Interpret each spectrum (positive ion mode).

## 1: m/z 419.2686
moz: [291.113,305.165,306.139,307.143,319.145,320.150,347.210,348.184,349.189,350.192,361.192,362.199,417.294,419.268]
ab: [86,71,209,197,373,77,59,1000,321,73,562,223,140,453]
annotation: ["C18H15N2O2+ (loss of C9H20)","C20H21N2O+ (loss of C7H14O)",null,null,"C20H19N2O2+ (loss of C7H16)",null,null,"C22H24N2O2+•",null,null,"C23H25N2O2+ (loss of C4H10)","C23H26N2O2+•",null,"C27H35N2O2+ (precursor)"]
ID: Likely formula C27H34N2O2 ([M+H]+, ion C27H35N2O2+). Confidence 0.95. It comes off at 9.8 min.

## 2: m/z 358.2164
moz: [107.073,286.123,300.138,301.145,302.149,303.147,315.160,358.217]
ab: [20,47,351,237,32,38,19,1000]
annotation: [null,"C20H16NO+ (loss of C5H12)","C21H18NO+ (loss of C4H10)",null,null,null,null,"C25H28NO+ (precursor)"]
ID: The ion is C25H28NO+. Confidence 0.92. It comes off at 10.0 min.

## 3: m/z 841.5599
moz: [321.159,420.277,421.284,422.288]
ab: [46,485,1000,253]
annotation: ["C20H21N2O2+","C27H36N2O2+•","C27H37N2O2+",null]
ID: The ion is C54H73N4O4+. Class: Anthracenes. Confidence 0.97. It comes off at 10.3 min.

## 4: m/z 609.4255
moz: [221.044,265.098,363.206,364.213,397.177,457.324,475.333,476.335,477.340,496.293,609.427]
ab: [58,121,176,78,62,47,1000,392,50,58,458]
annotation: ["C11H9O5+","C16H13N2O2+","C20H29NO5+•","C20H30NO5+","C22H25N2O5+",null,"C31H43N2O2+ (loss of C6H14O3)",null,null,null,"C37H57N2O5+ (precursor)"]
ID: Likely formula C37H56N2O5 ([M+H]+, ion C37H57N2O5+). Class: Anthracenes. Confidence 0.91. It comes off at 10.7 min.

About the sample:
MS platform: impact
Sample: medium: Romling artificial sputum medium; run type: medium control; time: 72 h; setting: static 24-well plate, 37 C
Title: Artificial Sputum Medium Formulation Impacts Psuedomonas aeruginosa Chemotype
Keywords: artificial sputum medium, ASM, Biofilm
